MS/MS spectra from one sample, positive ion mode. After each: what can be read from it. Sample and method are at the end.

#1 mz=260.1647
{84.9587, 1}
{92.0631, 1}
{93.0571, 1}
{104.0492, 3} "C7H6N+ (loss of C9H16O2)"
{117.0586, 2}
{118.0653, 1} "C8H8N+ (loss of C8H14O2)"
{119.0736, 2}
{128.0495, 1}
{130.0642, 2}
{132.0793, 1}
{133.0521, 3}
{135.0028, 2}
{136.9216, 2}
{138.9644, 1}
{146.0603, 33} "C9H8NO+ (loss of C7H14O)"
{147.0680, 15} "C9H9NO+•"
{148.0708, 2}
{158.0643, 1}
{160.0741, 2}
{172.0775, 1}
{172.1297, 1}
{175.0631, 10} "C10H9NO2+•"
{176.0643, 1}
{177.0779, 1}
{177.9471, 1}
{188.0713, 6} "C11H10NO2+ (loss of C5H12)"
{189.0770, 1}
{260.1652, 100} "precursor"
Level 3: C16H21NO2 | [M+H]+ | 2-heptyl-3-hydroxy-4(1H)-Quinolone or isomer | Oc1c(CCCCCCC)[nH]c2ccccc2c1=O. (Organoheterocyclic compounds > Quinolines and derivatives). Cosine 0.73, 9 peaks. Observed at 1634 s.

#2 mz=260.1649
{78.0460, 1}
{93.0567, 1}
{101.0025, 1}
{104.0381, 1}
{104.0502, 5} "C7H6N+ (loss of C9H16O2)"
{105.0329, 2}
{118.0644, 3} "C8H8N+ (loss of C8H14O2)"
{120.0474, 1}
{121.0898, 1}
{129.0571, 2}
{130.0647, 4} "C9H8N+ (loss of C7H14O2)"
{132.1051, 1}
{133.0507, 1}
{144.0457, 1}
{146.0604, 30} "C9H8NO+ (loss of C7H14O)"
{147.0681, 16} "C9H9NO+•"
{148.0655, 1}
{155.0802, 1}
{159.0595, 1}
{161.0470, 1}
{167.0734, 1}
{175.0626, 18} "C10H9NO2+•"
{176.0665, 5}
{188.0705, 11} "C11H10NO2+ (loss of C5H12)"
{199.0198, 1}
{199.9182, 1}
{243.0583, 1}
{260.1652, 100} "precursor"
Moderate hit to 2-heptyl-3-hydroxy-4(1H)-Quinolone, CCCCCCCc1[nH]c2ccccc2c(=O)c1O; C16H21NO2 as [M+H]+. The formula is firmer than the structure. Belongs to Quinolines and derivatives. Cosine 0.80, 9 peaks. Observed at 1530 s.

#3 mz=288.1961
{71.0677, 2}
{80.9495, 2}
{83.0588, 3}
{90.9769, 7}
{91.0543, 3} "C7H7+ (loss of C11H19NO2)"
{92.0635, 3}
{93.0608, 2}
{101.0036, 2}
{105.9500, 3}
{116.0693, 4}
{117.0579, 2}
{118.0658, 3} "C8H8N+ (loss of C10H18O2)"
{146.0605, 36} "C9H8NO+ (loss of C9H18O)"
{147.0674, 34} "C9H9NO+•"
{148.0706, 4}
{158.0666, 3}
{160.0753, 3} "C10H10NO+ (loss of C8H16O)"
{174.1236, 3}
{175.0630, 20} "C10H9NO2+•"
{175.0857, 3}
{176.0690, 6}
{186.0534, 4}
{186.0889, 2}
{188.0705, 24} "C11H10NO2+ (loss of C7H16)"
{190.0778, 2}
{216.1263, 3}
{232.0966, 3}
{288.1961, 100} "precursor"
Composition C18H26NO2+; not identified further. Class: Quinolines and derivatives. Observed at 1553 s.

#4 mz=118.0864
{55.0535, 21} "C4H7+ (loss of CH5NO2)"
{56.0584, 5}
{62.9295, 18}
{72.0803, 100} "C4H10N+ (loss of CH2O2)"
{76.9267, 11}
Composition C5H12NO2+; not identified further. Class: Carboxylic acids and derivatives. Observed at 1597 s.

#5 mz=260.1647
{58.0648, 1}
{85.9992, 1}
{88.9867, 1}
{93.0597, 1}
{102.0205, 1}
{104.0494, 2} "C7H6N+ (loss of C9H16O2)"
{115.0506, 1}
{119.0739, 1}
{129.0569, 1}
{130.0655, 2} "C9H8N+ (loss of C7H14O2)"
{132.0437, 1}
{133.0518, 2}
{136.0738, 1}
{136.9212, 1}
{142.0799, 1}
{146.0608, 29} "C9H8NO+ (loss of C7H14O)"
{147.0683, 17} "C9H9NO+•"
{148.0718, 3}
{155.9791, 1}
{160.0768, 1}
{175.0631, 10} "C10H9NO2+•"
{176.0682, 1}
{187.0583, 1}
{188.0715, 7} "C11H10NO2+ (loss of C5H12)"
{189.0808, 1}
{195.9585, 1}
{200.1132, 1}
{260.1649, 100} "precursor"
Formula C16H21NO2, ion [M+H]+. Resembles 2-heptyl-3-hydroxy-4(1H)-Quinolone (CCCCCCCc1[nH]c2ccccc2c(=O)c1O) but not peak for peak; possibly an isomer. (Quinolines and derivatives). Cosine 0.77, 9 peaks. Observed at 1596 s.

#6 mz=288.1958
{90.9755, 6}
{92.0627, 2}
{104.0501, 2} "C7H6N+ (loss of C11H20O2)"
{110.0690, 4}
{119.0737, 2}
{123.0816, 2} "C8H11O+ (loss of C10H15NO)"
{129.0689, 2}
{130.0655, 3} "C9H8N+ (loss of C9H18O2)"
{133.0513, 3}
{136.9235, 2}
{137.0604, 2} "C8H9O2+ (loss of C10H17N)"
{139.0073, 2}
{146.0604, 26} "C9H8NO+ (loss of C9H18O)"
{147.0682, 25} "C9H9NO+•"
{148.0726, 4}
{149.1328, 2} "C11H17+ (loss of C7H9NO2)"
{159.1205, 2}
{161.0460, 2}
{169.0868, 2}
{174.0534, 4}
{175.0635, 24} "C10H9NO2+•"
{176.0645, 3}
{186.0575, 4}
{186.0908, 2} "C12H12NO+ (loss of C6H14O)"
{188.0700, 10} "C11H10NO2+ (loss of C7H16)"
{189.0785, 3} "C11H11NO2+•"
{231.0660, 2}
{288.1964, 100} "precursor"
Composition C18H26NO2+; not identified further. Class: Quinolines and derivatives. Observed at 1540 s.

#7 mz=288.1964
{85.1008, 2} "C6H13+"
{90.9756, 2}
{93.0585, 2}
{101.0607, 2} "C5H9O2+ (loss of C13H17N)"
{104.0473, 2}
{105.0589, 2}
{110.0710, 2}
{115.0759, 1} "C6H11O2+ (loss of C12H15N)"
{120.0749, 2}
{121.0162, 2}
{128.0494, 2} "C9H6N+ (loss of C9H20O2)"
{129.0572, 2}
{130.0649, 2} "C9H8N+ (loss of C9H18O2)"
{132.0688, 2}
{133.0523, 1}
{143.0606, 2}
{146.0598, 25} "C9H8NO+ (loss of C9H18O)"
{147.0683, 19} "C9H9NO+•"
{161.0488, 4}
{174.0540, 3}
{175.0633, 18} "C10H9NO2+•"
{184.0688, 1}
{186.1272, 2} "C13H16N+ (loss of C5H10O2)"
{187.0614, 3}
{188.0711, 10} "C11H10NO2+ (loss of C7H16)"
{189.0745, 3}
{251.1599, 1}
{288.1961, 100} "precursor"
Composition C18H26NO2+; not identified further. Class: Quinolines and derivatives. Observed at 1565 s.

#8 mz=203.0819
{72.9377, 3}
{75.0229, 4}
{77.0381, 22}
{82.0277, 13}
{84.9579, 7}
{95.0496, 3}
{103.0544, 6}
{104.0620, 11}
{105.0473, 8}
{116.0498, 7}
{130.0411, 3}
{133.0434, 7}
{140.0502, 7} "C10H6N+ (loss of CH5NO2)"
{142.0533, 5}
{157.0750, 6}
{158.0611, 5} "C10H8NO+ (loss of CH3NO)"
{167.0612, 6} "C11H7N2+ (loss of 2 H2O)"
{175.0882, 5}
{185.0717, 100} "C11H9N2O+ (loss of H2O)"
{186.0738, 12}
{203.0848, 24}
Formula C11H10N2O2, ion [M+H]+. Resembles Vasicinone (c12ccccc1nc1n(c2=O)CCC1O) but not peak for peak; possibly an isomer. Compound class: Organoheterocyclic compounds / Diazanaphthalenes. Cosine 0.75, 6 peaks. Observed at 1538 s.

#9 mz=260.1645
{55.0545, 1}
{62.9810, 1}
{78.0459, 1}
{82.9461, 1}
{86.0952, 1}
{92.0632, 2}
{99.0817, 1}
{104.0482, 2}
{109.0715, 1}
{117.0579, 1}
{118.0656, 2} "C8H8N+ (loss of C8H14O2)"
{123.1162, 1}
{129.0609, 1}
{130.0658, 4} "C9H8N+ (loss of C7H14O2)"
{133.0530, 3} "C8H7NO+•"
{142.0655, 1}
{146.0605, 24} "C9H8NO+ (loss of C7H14O)"
{147.0679, 10} "C9H9NO+•"
{148.0719, 1}
{161.0477, 1}
{174.0510, 1}
{175.0634, 13} "C10H9NO2+•"
{176.0708, 1} "C10H10NO2+ (loss of C6H12)"
{188.0706, 6} "C11H10NO2+ (loss of C5H12)"
{189.0751, 5}
{202.0872, 1} "C12H12NO2+ (loss of C4H10)"
{219.0508, 1}
{260.1653, 100} "precursor"
[M+H]+ of C16H21NO2. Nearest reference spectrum 2-heptyl-3-hydroxy-4(1H)-Quinolone, CCCCCCCc1[nH]c2ccccc2c(=O)c1O; the fit is partial, so an isomer is as likely. (Organoheterocyclic compounds / Quinolines and derivatives). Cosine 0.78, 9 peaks. Observed at 1595 s.

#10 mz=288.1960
{86.0958, 3} "C5H12N+"
{92.0671, 3}
{93.0571, 2}
{95.0857, 3} "C7H11+ (loss of C11H15NO2)"
{102.0461, 3}
{104.0498, 3} "C7H6N+ (loss of C11H20O2)"
{115.0522, 3}
{118.0659, 7} "C8H8N+ (loss of C10H18O2)"
{119.0736, 7} "C8H9N+•"
{126.0457, 2}
{130.0653, 4} "C9H8N+ (loss of C9H18O2)"
{130.0806, 2}
{131.0677, 3}
{133.0524, 10} "C8H7NO+•"
{145.0527, 3}
{146.0597, 33} "C9H8NO+ (loss of C9H18O)"
{147.0676, 35} "C9H9NO+•"
{148.0737, 7}
{174.0529, 4}
{175.0629, 26} "C10H9NO2+•"
{176.0678, 5}
{187.0545, 4}
{188.0712, 41} "C11H10NO2+ (loss of C7H16)"
{189.0752, 8}
{202.0859, 4} "C12H12NO2+ (loss of C6H14)"
{204.8927, 3}
{220.9316, 2}
{288.1962, 100} "precursor"
Composition C18H26NO2+; not identified further. Class: Quinolines and derivatives. Observed at 1617 s.

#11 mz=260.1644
{56.0206, 1}
{56.9664, 1}
{77.0370, 1}
{92.0645, 1}
{93.0579, 3}
{104.0488, 5} "C7H6N+ (loss of C9H16O2)"
{105.0520, 1}
{115.0538, 2} "C9H7+ (loss of C7H15NO2)"
{115.9663, 1}
{117.0581, 1}
{118.0661, 3} "C8H8N+ (loss of C8H14O2)"
{119.0720, 2}
{130.0650, 4} "C9H8N+ (loss of C7H14O2)"
{133.0528, 2}
{136.9225, 2}
{146.0206, 1}
{146.0601, 32} "C9H8NO+ (loss of C7H14O)"
{147.0679, 17} "C9H9NO+•"
{155.1071, 1}
{160.0765, 1} "C10H10NO+ (loss of C6H12O)"
{165.0908, 1}
{168.0802, 1}
{174.0548, 1} "C10H8NO2+ (loss of C6H14)"
{175.0630, 8} "C10H9NO2+•"
{176.0307, 1}
{188.0709, 8} "C11H10NO2+ (loss of C5H12)"
{189.0820, 1}
{260.1651, 100} "precursor"
C16H21NO2, [M+H]+: 2-heptyl-3-hydroxy-4(1H)-Quinolone or an isomer (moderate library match). c12ccccc1[nH]c(CCCCCCC)c(O)c2=O. (Organoheterocyclic compounds > Quinolines and derivatives). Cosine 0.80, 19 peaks. Observed at 1543 s.

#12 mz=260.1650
{56.9644, 1}
{90.9778, 1}
{104.0499, 5} "C7H6N+ (loss of C9H16O2)"
{115.0555, 1}
{118.0667, 3}
{119.0729, 1}
{127.0438, 1}
{127.9983, 1}
{130.0649, 6} "C9H8N+ (loss of C7H14O2)"
{132.0461, 1}
{133.0523, 2}
{136.9201, 1}
{140.0508, 1}
{143.0697, 1}
{146.0602, 22} "C9H8NO+ (loss of C7H14O)"
{147.0682, 15} "C9H9NO+•"
{148.0707, 1}
{157.8892, 1}
{160.0714, 1}
{161.0467, 1}
{163.1390, 1}
{175.0631, 12} "C10H9NO2+•"
{177.0659, 1}
{186.0928, 1}
{188.0709, 5} "C11H10NO2+ (loss of C5H12)"
{203.0906, 1}
{217.0258, 1}
{260.1655, 100} "precursor"
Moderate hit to 2-heptyl-3-hydroxy-4(1H)-Quinolone, CCCCCCCc1[nH]c2ccccc2c(=O)c1O; C16H21NO2 as [M+H]+. The formula is firmer than the structure. Belongs to Organoheterocyclic compounds / Quinolines and derivatives. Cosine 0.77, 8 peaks. Observed at 1582 s.

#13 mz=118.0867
{55.0558, 20}
{56.0481, 6}
{72.0801, 100} "C4H10N+ (loss of CH2O2)"
{76.0381, 14}
{83.0489, 13} "C5H7O+ (loss of H2O + NH3)"
{118.0871, 23} "precursor"
Composition C5H12NO2+; not identified further. Class: Carboxylic acids and derivatives. Observed at 1588 s.

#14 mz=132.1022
{47.0132, 9} "CH3O2+ (loss of C5H11N)"
{58.0646, 8} "C3H8N+ (loss of C3H6O2)"
{62.9825, 11}
{69.0698, 8} "C5H9+ (loss of CH5NO2)"
{80.9921, 6}
{86.0971, 100} "C5H12N+ (loss of CH2O2)"
{87.0989, 6}
{88.9915, 6}
{90.9880, 6}
{99.0023, 8}
{118.9834, 12}
C6H14NO2+; most likely C6H13NO2 as [M+H]+. No structure assigned. Class: Carboxylic acids and derivatives. Observed at 1640 s.
Possible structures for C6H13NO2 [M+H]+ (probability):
Isoleucine, CCC(C)C(N)C(=O)O: 0.30
Leucine, CC(C)CC(N)C(=O)O: 0.06
Norleucine, CCCCC(N)C(=O)O: 0.04
not listed: 0.60

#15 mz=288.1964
{86.0969, 3} "C5H12N+"
{93.0581, 6} "C6H7N+•"
{103.0399, 3}
{110.0741, 2}
{115.0537, 2} "C9H7+ (loss of C9H19NO2)"
{116.0713, 2} "C5H10NO2+ (loss of C13H16)"
{118.0599, 3}
{119.0718, 3}
{130.0659, 13} "C9H8N+ (loss of C9H18O2)"
{131.0677, 3}
{132.0450, 2} "C8H6NO+ (loss of C10H20O)"
{133.0518, 3}
{141.0543, 2}
{146.0601, 41} "C9H8NO+ (loss of C9H18O)"
{147.0674, 26} "C9H9NO+•"
{148.0752, 3} "C9H10NO+ (loss of C9H16O)"
{156.9553, 2}
{160.0806, 2}
{175.0632, 25} "C10H9NO2+•"
{176.0642, 3}
{186.0503, 3}
{187.0601, 4}
{188.0704, 14} "C11H10NO2+ (loss of C7H16)"
{189.0765, 4}
{221.0755, 2}
{246.9217, 2}
{248.9181, 3}
{288.1960, 100} "precursor"
Composition C18H26NO2+; not identified further. Class: Quinolines and derivatives. Observed at 1683 s.

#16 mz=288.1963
{90.9776, 3}
{93.0571, 2}
{103.0443, 2}
{104.0512, 3}
{105.0340, 3} "C7H5O+ (loss of C11H21NO)"
{106.0859, 3} "C4H12NO2+ (loss of C14H14)"
{115.0539, 3} "C9H7+ (loss of C9H19NO2)"
{117.0578, 4}
{118.0652, 9} "C8H8N+ (loss of C10H18O2)"
{118.9627, 3}
{128.0479, 2}
{129.0519, 3}
{130.0657, 6} "C9H8N+ (loss of C9H18O2)"
{137.0081, 5}
{146.0602, 51} "C9H8NO+ (loss of C9H18O)"
{147.0678, 16} "C9H9NO+•"
{158.0631, 3}
{159.0651, 3}
{161.0459, 3}
{162.0498, 3}
{174.0590, 2}
{175.0620, 19}
{176.0678, 5}
{187.0582, 2}
{188.0715, 26} "C11H10NO2+ (loss of C7H16)"
{198.0898, 2}
{202.0867, 2} "C12H12NO2+ (loss of C6H14)"
{288.1969, 100} "precursor"
Composition C18H26NO2+; not identified further. Class: Quinolines and derivatives. Observed at 1567 s.

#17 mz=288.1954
{55.0544, 4} "C4H7+"
{78.0458, 3}
{90.9776, 3}
{93.0616, 3}
{104.0490, 3} "C7H6N+ (loss of C11H20O2)"
{105.0392, 3}
{116.0509, 3}
{118.0668, 3}
{119.0768, 2}
{120.0437, 3} "C7H6NO+ (loss of C11H20O)"
{125.0466, 3}
{125.0947, 2}
{130.0650, 8} "C9H8N+ (loss of C9H18O2)"
{131.0692, 3}
{133.0540, 2}
{134.0556, 3}
{146.0601, 36} "C9H8NO+ (loss of C9H18O)"
{147.0670, 28}
{148.0744, 2}
{162.0528, 3}
{170.0617, 3}
{174.0549, 3} "C10H8NO2+ (loss of C8H18)"
{175.0626, 27} "C10H9NO2+•"
{176.0638, 2}
{186.0570, 6}
{188.0712, 21} "C11H10NO2+ (loss of C7H16)"
{229.1122, 3}
{288.1955, 100} "precursor"
Composition C18H26NO2+; not identified further. Class: Quinolines and derivatives. Observed at 1539 s.

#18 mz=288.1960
{78.0505, 2}
{90.9760, 2}
{119.0787, 3}
{121.0126, 2}
{129.0576, 2}
{130.0665, 3}
{133.0505, 6}
{134.0597, 3} "C8H8NO+ (loss of C10H18O)"
{136.9209, 3}
{142.0652, 3} "C10H8N+ (loss of C8H18O2)"
{144.0812, 6} "C10H10N+ (loss of C8H16O2)"
{146.0605, 45} "C9H8NO+ (loss of C9H18O)"
{147.0683, 22} "C9H9NO+•"
{148.0728, 4}
{156.9520, 4}
{159.0657, 3}
{160.0754, 4} "C10H10NO+ (loss of C8H16O)"
{174.0572, 4}
{175.0629, 37} "C10H9NO2+•"
{176.0683, 5}
{186.0551, 4}
{187.0592, 3}
{188.0715, 27} "C11H10NO2+ (loss of C7H16)"
{201.0730, 2}
{202.0846, 2}
{202.0952, 2}
{230.1187, 2} "C14H16NO2+ (loss of C4H10)"
{288.1955, 100} "precursor"
Composition C18H26NO2+; not identified further. Class: Quinolines and derivatives. Observed at 1592 s.

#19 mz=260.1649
{57.0684, 1}
{79.0543, 2}
{93.0594, 1}
{94.0660, 1}
{104.0491, 3} "C7H6N+ (loss of C9H16O2)"
{105.0356, 1}
{111.0579, 1}
{115.0552, 1}
{118.0652, 4} "C8H8N+ (loss of C8H14O2)"
{119.0756, 1}
{129.0589, 2}
{130.0660, 5} "C9H8N+ (loss of C7H14O2)"
{131.0691, 1}
{133.0506, 2}
{136.9218, 3}
{146.0608, 28} "C9H8NO+ (loss of C7H14O)"
{147.0684, 21} "C9H9NO+•"
{148.0714, 2}
{159.0473, 1}
{174.0550, 1} "C10H8NO2+ (loss of C6H14)"
{175.0632, 10} "C10H9NO2+•"
{176.0673, 2}
{177.9472, 1}
{184.0800, 2}
{186.0527, 2}
{188.0703, 8} "C11H10NO2+ (loss of C5H12)"
{189.0752, 1}
{260.1648, 100} "precursor"
Tentative: 2-heptyl-3-hydroxy-4(1H)-Quinolone (C16H21NO2, [M+H]+), C(CCCCC)Cc1[nH]c2ccccc2c(=O)c1O, or a close isomer. Compound class: Organoheterocyclic compounds / Quinolines and derivatives. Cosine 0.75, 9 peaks. Observed at 1686 s.

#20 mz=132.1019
{62.9806, 12}
{69.0696, 16} "C5H9+ (loss of CH5NO2)"
{80.9931, 8}
{86.0962, 100} "C5H12N+ (loss of CH2O2)"
{90.9775, 7}
C6H14NO2+; most likely C6H13NO2 as [M+H]+. No structure assigned. Class: Carboxylic acids and derivatives. Observed at 1665 s.
Possible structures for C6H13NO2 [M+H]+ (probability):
Isoleucine, CCC(C)C(N)C(=O)O: 0.28
Leucine, CC(C)CC(N)C(=O)O: 0.08
Norleucine, CCCCC(N)C(=O)O: 0.06
not listed: 0.58

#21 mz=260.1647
{45.0335, 1}
{56.9640, 1}
{78.0463, 1}
{93.0572, 3} "C6H7N+•"
{102.0490, 1}
{104.0503, 4} "C7H6N+ (loss of C9H16O2)"
{105.0333, 2} "C7H5O+ (loss of C9H17NO)"
{115.0550, 1} "C9H7+ (loss of C7H15NO2)"
{118.0651, 2} "C8H8N+ (loss of C8H14O2)"
{128.9993, 1}
{129.0573, 1}
{130.0647, 4} "C9H8N+ (loss of C7H14O2)"
{133.0505, 2}
{146.0608, 28} "C9H8NO+ (loss of C7H14O)"
{146.1019, 1}
{147.0681, 16} "C9H9NO+•"
{148.0725, 3}
{170.0630, 1}
{174.0562, 2}
{175.0624, 10} "C10H9NO2+•"
{182.0130, 1}
{188.0707, 9} "C11H10NO2+ (loss of C5H12)"
{189.0758, 2}
{198.9335, 1}
{202.0867, 1}
{217.0956, 1}
{235.9131, 1}
{260.1651, 100} "precursor"
Formula C16H21NO2, ion [M+H]+. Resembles 2-heptyl-3-hydroxy-4(1H)-Quinolone (CCCCCCCc1[nH]c2ccccc2c(=O)c1O) but not peak for peak; possibly an isomer. (Organoheterocyclic compounds > Quinolines and derivatives). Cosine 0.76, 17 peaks. Observed at 1634 s.

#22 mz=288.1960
{66.0406, 2}
{90.9765, 6}
{101.0602, 3} "C5H9O2+ (loss of C13H17N)"
{104.0508, 3}
{106.0873, 2} "C4H12NO2+ (loss of C14H14)"
{119.0734, 2}
{130.0658, 10} "C9H8N+ (loss of C9H18O2)"
{132.0810, 1} "C9H10N+ (loss of C9H16O2)"
{146.0601, 28} "C9H8NO+ (loss of C9H18O)"
{147.0690, 17} "C9H9NO+•"
{154.9846, 2}
{158.0566, 3}
{161.0517, 2}
{162.0561, 2} "C9H8NO2+ (loss of C9H18)"
{174.0112, 2}
{175.0638, 34} "C10H9NO2+•"
{187.0585, 2}
{188.0715, 15} "C11H10NO2+ (loss of C7H16)"
{190.0866, 2} "C11H12NO2+ (loss of C7H14)"
{198.1260, 1}
{212.1433, 3} "C15H18N+ (loss of C3H8O2)"
{228.2357, 3}
{246.0969, 2}
{247.0766, 2}
{288.1969, 100} "precursor"
Composition C18H26NO2+; not identified further. Class: Quinolines and derivatives. Observed at 1657 s.

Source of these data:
Organism: Pseudomonas aeruginosa
MS platform: timsTOF Pro
Medium: LB medium
Material: bacterial cell pellet
Method: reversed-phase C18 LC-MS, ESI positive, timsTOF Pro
Strain: isolate MHH17704
Extract: methanol
Time: grown to OD600 about 2
Data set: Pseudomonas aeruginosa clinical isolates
Tags: Pseudomonas aeruginosa
Repository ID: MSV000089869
